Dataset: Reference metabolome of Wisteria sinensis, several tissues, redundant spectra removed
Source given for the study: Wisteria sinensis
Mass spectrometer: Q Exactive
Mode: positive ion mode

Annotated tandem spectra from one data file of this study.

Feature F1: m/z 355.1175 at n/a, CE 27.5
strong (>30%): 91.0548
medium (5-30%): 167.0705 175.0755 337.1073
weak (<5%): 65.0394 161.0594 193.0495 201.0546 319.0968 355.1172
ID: Ion C20H19O6+, likely [M+H]+ of C20H18O6; structure open. Confidence 0.92.
Assigned peaks: m/z 65.0394 C5H5+ | m/z 91.0548 C7H7+ | m/z 167.0705 C9H11O3+ (C11H8O3 lost) | m/z 175.0755 C11H11O2+ (C9H8O4 lost) | m/z 193.0495 C10H9O4+ (C10H10O2 lost) | m/z 319.0968 C20H15O4+ (2 H2O lost) | m/z 337.1073 C20H17O5+ (H2O lost) | m/z 355.1172 C20H19O6+ (precursor)

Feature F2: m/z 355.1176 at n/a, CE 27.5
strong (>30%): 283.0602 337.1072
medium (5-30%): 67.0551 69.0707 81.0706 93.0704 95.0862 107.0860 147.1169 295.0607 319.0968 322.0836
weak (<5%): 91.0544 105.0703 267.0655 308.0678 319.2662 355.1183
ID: Ion C20H19O6+, likely [M+H]+ of C20H18O6; structure open. Confidence 0.95.
Assigned peaks: m/z 67.0551 C5H7+ | m/z 69.0707 C5H9+ | m/z 81.0706 C6H9+ | m/z 91.0544 C7H7+ | m/z 93.0704 C7H9+ | m/z 95.0862 C7H11+ | m/z 105.0703 C8H9+ | m/z 107.0860 C8H11+ | m/z 267.0655 C16H11O4+ (C4H8O2 lost) | m/z 283.0602 C16H11O5+ (C4H8O lost) | m/z 295.0607 C17H11O5+ (C3H8O lost) | m/z 319.0968 C20H15O4+ (2 H2O lost) | m/z 337.1072 C20H17O5+ (H2O lost) | m/z 355.1183 C20H19O6+ (precursor)

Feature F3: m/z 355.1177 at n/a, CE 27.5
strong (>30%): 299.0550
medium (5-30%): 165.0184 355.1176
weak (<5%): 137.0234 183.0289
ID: Ion C20H19O6+, likely [M+H]+ of C20H18O6; structure open. Confidence 0.96.
Possible structures for C20H18O6 [M+H]+ (probability): Luteone, CC(C)=CCc1c(O)cc2occ(-c3ccc(O)cc3O)c(=O)c2c1O, p=16% | 2,3-Dehydrokievitone, CC(C)=CCc1c(O)cc(O)c2c(=O)c(-c3ccc(O)cc3O)coc12, p=5% | not listed, p=79%
Assigned peaks: m/z 165.0184 C8H5O4+ (C12H14O2 lost) | m/z 299.0550 C16H11O6+ (C4H8 lost) | m/z 355.1176 C20H19O6+ (precursor)

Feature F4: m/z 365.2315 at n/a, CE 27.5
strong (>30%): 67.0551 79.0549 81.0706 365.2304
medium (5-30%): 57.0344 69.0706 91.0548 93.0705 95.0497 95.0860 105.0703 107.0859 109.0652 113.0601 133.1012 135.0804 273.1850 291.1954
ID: The ion is C21H33O5+. Confidence 1.00.
Assigned peaks: m/z 57.0344 C3H5O+ | m/z 67.0551 C5H7+ | m/z 69.0706 C5H9+ | m/z 79.0549 C6H7+ | m/z 81.0706 C6H9+ | m/z 91.0548 C7H7+ | m/z 93.0705 C7H9+ | m/z 95.0497 C6H7O+ | m/z 95.0860 C7H11+ | m/z 105.0703 C8H9+ | m/z 107.0859 C8H11+ | m/z 109.0652 C7H9O+ | m/z 113.0601 C6H9O2+ | m/z 133.1012 C10H13+ | m/z 135.0804 C9H11O+ | m/z 273.1850 C18H25O2+ (C3H8O3 lost) | m/z 291.1954 C18H27O3+ (C3H6O2 lost) | m/z 365.2304 C21H33O5+ (precursor)

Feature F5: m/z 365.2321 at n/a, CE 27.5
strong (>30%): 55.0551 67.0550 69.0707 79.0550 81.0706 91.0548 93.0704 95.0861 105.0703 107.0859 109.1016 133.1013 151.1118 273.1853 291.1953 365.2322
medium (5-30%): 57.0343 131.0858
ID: The ion is C21H33O5+. Confidence 1.00.
Assigned peaks: m/z 55.0551 C4H7+ | m/z 57.0343 C3H5O+ | m/z 67.0550 C5H7+ | m/z 69.0707 C5H9+ | m/z 79.0550 C6H7+ | m/z 81.0706 C6H9+ | m/z 91.0548 C7H7+ | m/z 93.0704 C7H9+ | m/z 95.0861 C7H11+ | m/z 105.0703 C8H9+ | m/z 107.0859 C8H11+ | m/z 109.1016 C8H13+ | m/z 131.0858 C10H11+ | m/z 133.1013 C10H13+ | m/z 151.1118 C10H15O+ | m/z 273.1853 C18H25O2+ (C3H8O3 lost) | m/z 291.1953 C18H27O3+ (C3H6O2 lost) | m/z 365.2322 C21H33O5+ (precursor)

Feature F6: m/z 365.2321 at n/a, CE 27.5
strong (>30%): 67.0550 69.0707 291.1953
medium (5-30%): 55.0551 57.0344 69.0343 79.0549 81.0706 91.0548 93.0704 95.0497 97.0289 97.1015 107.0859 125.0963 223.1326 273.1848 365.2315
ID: The ion is C21H33O5+. Confidence 0.99.
Assigned peaks: m/z 55.0551 C4H7+ | m/z 57.0344 C3H5O+ | m/z 67.0550 C5H7+ | m/z 69.0343 C4H5O+ | m/z 69.0707 C5H9+ | m/z 79.0549 C6H7+ | m/z 81.0706 C6H9+ | m/z 91.0548 C7H7+ | m/z 93.0704 C7H9+ | m/z 95.0497 C6H7O+ | m/z 97.0289 C5H5O2+ | m/z 97.1015 C7H13+ | m/z 107.0859 C8H11+ | m/z 125.0963 C8H13O+ | m/z 223.1326 C13H19O3+ (C8H14O2 lost) | m/z 273.1848 C18H25O2+ (C3H8O3 lost) | m/z 291.1953 C18H27O3+ (C3H6O2 lost) | m/z 365.2315 C21H33O5+ (precursor)

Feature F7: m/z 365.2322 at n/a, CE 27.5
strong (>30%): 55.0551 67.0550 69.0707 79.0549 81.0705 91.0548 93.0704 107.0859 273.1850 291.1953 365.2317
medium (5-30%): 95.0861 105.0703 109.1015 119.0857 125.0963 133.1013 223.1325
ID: The ion is C21H33O5+. Confidence 1.00.
Assigned peaks: m/z 55.0551 C4H7+ | m/z 67.0550 C5H7+ | m/z 69.0707 C5H9+ | m/z 79.0549 C6H7+ | m/z 81.0705 C6H9+ | m/z 91.0548 C7H7+ | m/z 93.0704 C7H9+ | m/z 95.0861 C7H11+ | m/z 105.0703 C8H9+ | m/z 107.0859 C8H11+ | m/z 109.1015 C8H13+ | m/z 119.0857 C9H11+ | m/z 125.0963 C8H13O+ | m/z 133.1013 C10H13+ | m/z 223.1325 C13H19O3+ (C8H14O2 lost) | m/z 273.1850 C18H25O2+ (C3H8O3 lost) | m/z 291.1953 C18H27O3+ (C3H6O2 lost) | m/z 365.2317 C21H33O5+ (precursor)

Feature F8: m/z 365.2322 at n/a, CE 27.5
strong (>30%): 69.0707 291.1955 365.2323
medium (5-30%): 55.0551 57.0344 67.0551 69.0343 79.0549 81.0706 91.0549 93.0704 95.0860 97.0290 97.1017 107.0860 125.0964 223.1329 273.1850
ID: The ion is C21H33O5+. Confidence 0.99.
Assigned peaks: m/z 55.0551 C4H7+ | m/z 57.0344 C3H5O+ | m/z 67.0551 C5H7+ | m/z 69.0343 C4H5O+ | m/z 69.0707 C5H9+ | m/z 79.0549 C6H7+ | m/z 81.0706 C6H9+ | m/z 91.0549 C7H7+ | m/z 93.0704 C7H9+ | m/z 95.0860 C7H11+ | m/z 97.0290 C5H5O2+ | m/z 97.1017 C7H13+ | m/z 107.0860 C8H11+ | m/z 125.0964 C8H13O+ | m/z 223.1329 C13H19O3+ (C8H14O2 lost) | m/z 273.1850 C18H25O2+ (C3H8O3 lost) | m/z 291.1955 C18H27O3+ (C3H6O2 lost) | m/z 365.2323 C21H33O5+ (precursor)

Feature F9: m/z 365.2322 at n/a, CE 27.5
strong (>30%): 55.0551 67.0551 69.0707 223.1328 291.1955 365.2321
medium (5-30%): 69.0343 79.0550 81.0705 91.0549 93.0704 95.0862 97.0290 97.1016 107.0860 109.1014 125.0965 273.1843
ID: The ion is C21H33O5+. Confidence 0.99.
Assigned peaks: m/z 55.0551 C4H7+ | m/z 67.0551 C5H7+ | m/z 69.0343 C4H5O+ | m/z 69.0707 C5H9+ | m/z 79.0550 C6H7+ | m/z 81.0705 C6H9+ | m/z 91.0549 C7H7+ | m/z 93.0704 C7H9+ | m/z 95.0862 C7H11+ | m/z 97.0290 C5H5O2+ | m/z 97.1016 C7H13+ | m/z 107.0860 C8H11+ | m/z 109.1014 C8H13+ | m/z 125.0965 C8H13O+ | m/z 223.1328 C13H19O3+ (C8H14O2 lost) | m/z 273.1843 C18H25O2+ (C3H8O3 lost) | m/z 291.1955 C18H27O3+ (C3H6O2 lost) | m/z 365.2321 C21H33O5+ (precursor)

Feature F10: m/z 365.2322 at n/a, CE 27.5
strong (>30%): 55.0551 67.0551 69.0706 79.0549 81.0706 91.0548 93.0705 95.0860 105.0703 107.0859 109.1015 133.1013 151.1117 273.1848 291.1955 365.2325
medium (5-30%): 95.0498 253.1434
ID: The ion is C21H33O5+. Confidence 1.00.
Assigned peaks: m/z 55.0551 C4H7+ | m/z 67.0551 C5H7+ | m/z 69.0706 C5H9+ | m/z 79.0549 C6H7+ | m/z 81.0706 C6H9+ | m/z 91.0548 C7H7+ | m/z 93.0705 C7H9+ | m/z 95.0498 C6H7O+ | m/z 95.0860 C7H11+ | m/z 105.0703 C8H9+ | m/z 107.0859 C8H11+ | m/z 109.1015 C8H13+ | m/z 133.1013 C10H13+ | m/z 151.1117 C10H15O+ | m/z 253.1434 C14H21O4+ (C7H12O lost) | m/z 273.1848 C18H25O2+ (C3H8O3 lost) | m/z 291.1955 C18H27O3+ (C3H6O2 lost) | m/z 365.2325 C21H33O5+ (precursor)

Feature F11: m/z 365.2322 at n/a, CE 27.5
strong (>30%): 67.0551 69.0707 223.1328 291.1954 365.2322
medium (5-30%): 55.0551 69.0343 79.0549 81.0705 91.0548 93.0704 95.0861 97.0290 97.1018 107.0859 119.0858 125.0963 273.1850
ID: The ion is C21H33O5+. Confidence 0.99.
Assigned peaks: m/z 55.0551 C4H7+ | m/z 67.0551 C5H7+ | m/z 69.0343 C4H5O+ | m/z 69.0707 C5H9+ | m/z 79.0549 C6H7+ | m/z 81.0705 C6H9+ | m/z 91.0548 C7H7+ | m/z 93.0704 C7H9+ | m/z 95.0861 C7H11+ | m/z 97.0290 C5H5O2+ | m/z 97.1018 C7H13+ | m/z 107.0859 C8H11+ | m/z 119.0858 C9H11+ | m/z 125.0963 C8H13O+ | m/z 223.1328 C13H19O3+ (C8H14O2 lost) | m/z 273.1850 C18H25O2+ (C3H8O3 lost) | m/z 291.1954 C18H27O3+ (C3H6O2 lost) | m/z 365.2322 C21H33O5+ (precursor)

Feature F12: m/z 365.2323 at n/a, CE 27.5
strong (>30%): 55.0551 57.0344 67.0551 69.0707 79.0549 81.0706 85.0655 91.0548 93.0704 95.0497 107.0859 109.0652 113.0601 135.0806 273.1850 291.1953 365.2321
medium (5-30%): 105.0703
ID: The ion is C21H33O5+. Confidence 0.99.
Assigned peaks: m/z 55.0551 C4H7+ | m/z 57.0344 C3H5O+ | m/z 67.0551 C5H7+ | m/z 69.0707 C5H9+ | m/z 79.0549 C6H7+ | m/z 81.0706 C6H9+ | m/z 85.0655 C5H9O+ | m/z 91.0548 C7H7+ | m/z 93.0704 C7H9+ | m/z 95.0497 C6H7O+ | m/z 105.0703 C8H9+ | m/z 107.0859 C8H11+ | m/z 109.0652 C7H9O+ | m/z 113.0601 C6H9O2+ | m/z 135.0806 C9H11O+ | m/z 273.1850 C18H25O2+ (C3H8O3 lost) | m/z 291.1953 C18H27O3+ (C3H6O2 lost) | m/z 365.2321 C21H33O5+ (precursor)

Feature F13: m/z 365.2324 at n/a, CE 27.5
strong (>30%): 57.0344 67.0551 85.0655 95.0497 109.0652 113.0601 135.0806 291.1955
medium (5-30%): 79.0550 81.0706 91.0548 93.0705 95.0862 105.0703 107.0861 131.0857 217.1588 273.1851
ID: The ion is C21H33O5+. Confidence 0.99.
Assigned peaks: m/z 57.0344 C3H5O+ | m/z 67.0551 C5H7+ | m/z 79.0550 C6H7+ | m/z 81.0706 C6H9+ | m/z 85.0655 C5H9O+ | m/z 91.0548 C7H7+ | m/z 93.0705 C7H9+ | m/z 95.0497 C6H7O+ | m/z 95.0862 C7H11+ | m/z 105.0703 C8H9+ | m/z 107.0861 C8H11+ | m/z 109.0652 C7H9O+ | m/z 113.0601 C6H9O2+ | m/z 131.0857 C10H11+ | m/z 135.0806 C9H11O+ | m/z 217.1588 C15H21O+ (C6H12O4 lost) | m/z 273.1851 C18H25O2+ (C3H8O3 lost) | m/z 291.1955 C18H27O3+ (C3H6O2 lost)

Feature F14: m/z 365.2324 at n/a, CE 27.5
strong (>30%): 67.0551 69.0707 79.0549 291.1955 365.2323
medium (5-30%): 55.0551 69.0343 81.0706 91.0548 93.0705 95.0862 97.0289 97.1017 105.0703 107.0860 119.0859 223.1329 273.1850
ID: The ion is C21H33O5+. Confidence 0.99.
Assigned peaks: m/z 55.0551 C4H7+ | m/z 67.0551 C5H7+ | m/z 69.0343 C4H5O+ | m/z 69.0707 C5H9+ | m/z 79.0549 C6H7+ | m/z 81.0706 C6H9+ | m/z 91.0548 C7H7+ | m/z 93.0705 C7H9+ | m/z 95.0862 C7H11+ | m/z 97.0289 C5H5O2+ | m/z 97.1017 C7H13+ | m/z 105.0703 C8H9+ | m/z 107.0860 C8H11+ | m/z 119.0859 C9H11+ | m/z 223.1329 C13H19O3+ (C8H14O2 lost) | m/z 273.1850 C18H25O2+ (C3H8O3 lost) | m/z 291.1955 C18H27O3+ (C3H6O2 lost) | m/z 365.2323 C21H33O5+ (precursor)

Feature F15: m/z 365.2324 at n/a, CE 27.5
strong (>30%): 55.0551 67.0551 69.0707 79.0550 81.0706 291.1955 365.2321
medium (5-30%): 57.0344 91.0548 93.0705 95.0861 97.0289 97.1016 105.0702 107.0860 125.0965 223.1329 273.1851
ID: The ion is C21H33O5+. Confidence 0.99.
Assigned peaks: m/z 55.0551 C4H7+ | m/z 57.0344 C3H5O+ | m/z 67.0551 C5H7+ | m/z 69.0707 C5H9+ | m/z 79.0550 C6H7+ | m/z 81.0706 C6H9+ | m/z 91.0548 C7H7+ | m/z 93.0705 C7H9+ | m/z 95.0861 C7H11+ | m/z 97.0289 C5H5O2+ | m/z 97.1016 C7H13+ | m/z 105.0702 C8H9+ | m/z 107.0860 C8H11+ | m/z 125.0965 C8H13O+ | m/z 223.1329 C13H19O3+ (C8H14O2 lost) | m/z 273.1851 C18H25O2+ (C3H8O3 lost) | m/z 291.1955 C18H27O3+ (C3H6O2 lost) | m/z 365.2321 C21H33O5+ (precursor)

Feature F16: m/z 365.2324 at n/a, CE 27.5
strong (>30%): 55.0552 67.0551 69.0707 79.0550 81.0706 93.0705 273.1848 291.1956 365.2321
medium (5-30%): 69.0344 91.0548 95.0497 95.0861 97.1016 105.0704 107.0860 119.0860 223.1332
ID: The ion is C21H33O5+. Confidence 0.99.
Assigned peaks: m/z 55.0552 C4H7+ | m/z 67.0551 C5H7+ | m/z 69.0344 C4H5O+ | m/z 69.0707 C5H9+ | m/z 79.0550 C6H7+ | m/z 81.0706 C6H9+ | m/z 91.0548 C7H7+ | m/z 93.0705 C7H9+ | m/z 95.0497 C6H7O+ | m/z 95.0861 C7H11+ | m/z 97.1016 C7H13+ | m/z 105.0704 C8H9+ | m/z 107.0860 C8H11+ | m/z 119.0860 C9H11+ | m/z 223.1332 C13H19O3+ (C8H14O2 lost) | m/z 273.1848 C18H25O2+ (C3H8O3 lost) | m/z 291.1956 C18H27O3+ (C3H6O2 lost) | m/z 365.2321 C21H33O5+ (precursor)

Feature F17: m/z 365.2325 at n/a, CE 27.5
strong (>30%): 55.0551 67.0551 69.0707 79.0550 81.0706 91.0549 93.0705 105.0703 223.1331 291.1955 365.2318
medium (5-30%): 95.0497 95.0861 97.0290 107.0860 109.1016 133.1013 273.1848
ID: The ion is C21H33O5+. Confidence 0.99.
Assigned peaks: m/z 55.0551 C4H7+ | m/z 67.0551 C5H7+ | m/z 69.0707 C5H9+ | m/z 79.0550 C6H7+ | m/z 81.0706 C6H9+ | m/z 91.0549 C7H7+ | m/z 93.0705 C7H9+ | m/z 95.0497 C6H7O+ | m/z 95.0861 C7H11+ | m/z 97.0290 C5H5O2+ | m/z 105.0703 C8H9+ | m/z 107.0860 C8H11+ | m/z 109.1016 C8H13+ | m/z 133.1013 C10H13+ | m/z 223.1331 C13H19O3+ (C8H14O2 lost) | m/z 273.1848 C18H25O2+ (C3H8O3 lost) | m/z 291.1955 C18H27O3+ (C3H6O2 lost) | m/z 365.2318 C21H33O5+ (precursor)

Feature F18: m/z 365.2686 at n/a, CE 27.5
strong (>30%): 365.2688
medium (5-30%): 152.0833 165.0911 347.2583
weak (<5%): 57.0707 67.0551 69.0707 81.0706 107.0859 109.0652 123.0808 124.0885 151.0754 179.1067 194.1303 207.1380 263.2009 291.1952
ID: The ion is C22H37O4+. Confidence 1.00.
Assigned peaks: m/z 57.0707 C4H9+ | m/z 67.0551 C5H7+ | m/z 69.0707 C5H9+ | m/z 81.0706 C6H9+ | m/z 107.0859 C8H11+ | m/z 109.0652 C7H9O+ | m/z 123.0808 C8H11O+ | m/z 151.0754 C9H11O2+ | m/z 152.0833 C9H12O2+• | m/z 165.0911 C10H13O2+ | m/z 179.1067 C11H15O2+ (C11H22O2 lost) | m/z 194.1303 C12H18O2+• | m/z 207.1380 C13H19O2+ (C9H18O2 lost) | m/z 263.2009 C17H27O2+ (C5H10O2 lost) | m/z 291.1952 C18H27O3+ (C4H10O lost) | m/z 347.2583 C22H35O3+ (H2O lost) | m/z 365.2688 C22H37O4+ (precursor)

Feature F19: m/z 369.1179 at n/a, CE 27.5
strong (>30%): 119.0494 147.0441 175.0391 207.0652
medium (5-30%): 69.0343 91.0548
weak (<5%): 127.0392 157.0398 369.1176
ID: The ion is C17H21O9+. Confidence 1.00.
Possible structures for C17H22O10 [M+H-H2O]+ (probability): COc1cc(C=CC(=O)OC2C(O)C(O)OC(CO)C2O)cc(OC)c1O, p=6% | Sinapoylhexoside, COc1cc(C=CC(=O)OC2OC(CO)C(O)C(O)C2O)cc(OC)c1O, p=5% | COc1cc(C=CC(=O)OCC2OC(O)C(O)C(O)C2O)cc(OC)c1O, p=4% | not listed, p=85%
Assigned peaks: m/z 69.0343 C4H5O+ | m/z 91.0548 C7H7+ | m/z 119.0494 C8H7O+ | m/z 127.0392 C6H7O3+ | m/z 147.0441 C9H7O2+ | m/z 175.0391 C10H7O3+ (C7H14O6 lost) | m/z 207.0652 C11H11O4+ (C6H10O5 lost) | m/z 369.1176 C17H21O9+ (precursor)

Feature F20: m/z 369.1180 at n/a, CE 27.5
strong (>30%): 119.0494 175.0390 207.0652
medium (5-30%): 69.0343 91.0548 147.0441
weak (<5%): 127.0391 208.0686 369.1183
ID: The ion is C17H21O9+. Confidence 1.00.
Possible structures for C17H22O10 [M+H-H2O]+ (probability): COc1cc(C=CC(=O)OC2C(O)C(O)OC(CO)C2O)cc(OC)c1O, p=6% | Sinapoylhexoside, COc1cc(C=CC(=O)OC2OC(CO)C(O)C(O)C2O)cc(OC)c1O, p=5% | COc1cc(C=CC(=O)OCC2OC(O)C(O)C(O)C2O)cc(OC)c1O, p=4% | not listed, p=85%
Assigned peaks: m/z 69.0343 C4H5O+ | m/z 91.0548 C7H7+ | m/z 119.0494 C8H7O+ | m/z 127.0391 C6H7O3+ | m/z 147.0441 C9H7O2+ | m/z 175.0390 C10H7O3+ (C7H14O6 lost) | m/z 207.0652 C11H11O4+ (C6H10O5 lost) | m/z 369.1183 C17H21O9+ (precursor)

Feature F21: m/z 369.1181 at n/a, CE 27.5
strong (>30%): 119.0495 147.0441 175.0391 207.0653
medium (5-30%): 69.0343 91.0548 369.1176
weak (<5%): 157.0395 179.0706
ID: The ion is C17H21O9+. Confidence 1.00.
Possible structures for C17H22O10 [M+H-H2O]+ (probability): COc1cc(C=CC(=O)OC2C(O)C(O)OC(CO)C2O)cc(OC)c1O, p=6% | Sinapoylhexoside, COc1cc(C=CC(=O)OC2OC(CO)C(O)C(O)C2O)cc(OC)c1O, p=5% | COc1cc(C=CC(=O)OCC2OC(O)C(O)C(O)C2O)cc(OC)c1O, p=4% | not listed, p=85%
Assigned peaks: m/z 69.0343 C4H5O+ | m/z 91.0548 C7H7+ | m/z 119.0495 C8H7O+ | m/z 147.0441 C9H7O2+ | m/z 175.0391 C10H7O3+ (C7H14O6 lost) | m/z 207.0653 C11H11O4+ (C6H10O5 lost) | m/z 369.1176 C17H21O9+ (precursor)

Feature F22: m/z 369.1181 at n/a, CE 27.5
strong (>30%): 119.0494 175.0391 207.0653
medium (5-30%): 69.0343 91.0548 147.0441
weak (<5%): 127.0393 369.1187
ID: The ion is C17H21O9+. Confidence 1.00.
Possible structures for C17H22O10 [M+H-H2O]+ (probability): COc1cc(C=CC(=O)OC2C(O)C(O)OC(CO)C2O)cc(OC)c1O, p=6% | Sinapoylhexoside, COc1cc(C=CC(=O)OC2OC(CO)C(O)C(O)C2O)cc(OC)c1O, p=5% | COc1cc(C=CC(=O)OCC2OC(O)C(O)C(O)C2O)cc(OC)c1O, p=4% | not listed, p=85%
Assigned peaks: m/z 69.0343 C4H5O+ | m/z 91.0548 C7H7+ | m/z 119.0494 C8H7O+ | m/z 147.0441 C9H7O2+ | m/z 175.0391 C10H7O3+ (C7H14O6 lost) | m/z 207.0653 C11H11O4+ (C6H10O5 lost) | m/z 369.1187 C17H21O9+ (precursor)

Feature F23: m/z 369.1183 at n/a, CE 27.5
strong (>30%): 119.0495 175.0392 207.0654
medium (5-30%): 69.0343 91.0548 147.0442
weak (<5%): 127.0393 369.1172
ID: The ion is C17H21O9+. Confidence 1.00.
Possible structures for C17H22O10 [M+H-H2O]+ (probability): COc1cc(C=CC(=O)OC2C(O)C(O)OC(CO)C2O)cc(OC)c1O, p=6% | Sinapoylhexoside, COc1cc(C=CC(=O)OC2OC(CO)C(O)C(O)C2O)cc(OC)c1O, p=5% | COc1cc(C=CC(=O)OCC2OC(O)C(O)C(O)C2O)cc(OC)c1O, p=4% | not listed, p=85%
Assigned peaks: m/z 69.0343 C4H5O+ | m/z 91.0548 C7H7+ | m/z 119.0495 C8H7O+ | m/z 127.0393 C6H7O3+ | m/z 147.0442 C9H7O2+ | m/z 175.0392 C10H7O3+ (C7H14O6 lost) | m/z 207.0654 C11H11O4+ (C6H10O5 lost) | m/z 369.1172 C17H21O9+ (precursor)

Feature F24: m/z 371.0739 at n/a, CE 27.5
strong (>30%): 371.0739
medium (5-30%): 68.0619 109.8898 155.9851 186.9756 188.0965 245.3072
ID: Unassigned.

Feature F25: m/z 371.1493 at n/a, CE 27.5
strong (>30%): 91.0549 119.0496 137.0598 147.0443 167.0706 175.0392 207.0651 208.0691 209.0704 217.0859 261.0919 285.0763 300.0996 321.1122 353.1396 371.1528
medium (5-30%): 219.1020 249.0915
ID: No confident match or formula.

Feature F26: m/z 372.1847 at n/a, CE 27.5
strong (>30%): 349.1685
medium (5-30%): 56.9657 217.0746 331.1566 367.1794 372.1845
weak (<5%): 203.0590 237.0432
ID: No annotation.

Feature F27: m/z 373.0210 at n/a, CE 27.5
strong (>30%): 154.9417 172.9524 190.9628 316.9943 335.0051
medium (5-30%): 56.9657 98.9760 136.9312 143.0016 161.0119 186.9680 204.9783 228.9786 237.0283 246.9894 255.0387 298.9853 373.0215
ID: Unknown.

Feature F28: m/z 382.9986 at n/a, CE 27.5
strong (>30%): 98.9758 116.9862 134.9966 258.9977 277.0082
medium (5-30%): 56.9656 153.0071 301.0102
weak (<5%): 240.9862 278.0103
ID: Not annotated.

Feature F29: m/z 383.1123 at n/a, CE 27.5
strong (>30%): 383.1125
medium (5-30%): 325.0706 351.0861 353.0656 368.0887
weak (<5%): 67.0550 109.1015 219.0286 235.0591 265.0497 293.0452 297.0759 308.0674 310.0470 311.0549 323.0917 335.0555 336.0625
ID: Ion C21H19O7+, likely [M+H]+ of C21H18O7; structure open. Confidence 0.84.
Assigned peaks: m/z 67.0550 C5H7+ | m/z 219.0286 C11H7O5+ (C10H12O2 lost) | m/z 265.0497 C16H9O4+ (C5H10O3 lost) | m/z 293.0452 C17H9O5+ (C4H10O2 lost) | m/z 297.0759 C17H13O5+ (C4H6O2 lost) | m/z 308.0674 C18H12O5+• | m/z 310.0470 C17H10O6+• | m/z 311.0549 C17H11O6+ (C4H8O lost) | m/z 323.0917 C19H15O5+ (C2H4O2 lost) | m/z 325.0706 C18H13O6+ (C3H6O lost) | m/z 335.0555 C19H11O6+ (C2H8O lost) | m/z 336.0625 C19H12O6+• | m/z 351.0861 C20H15O6+ (CH4O lost) | m/z 353.0656 C19H13O7+ (C2H6 lost) | m/z 368.0887 C20H16O7+• | m/z 383.1125 C21H19O7+ (precursor)
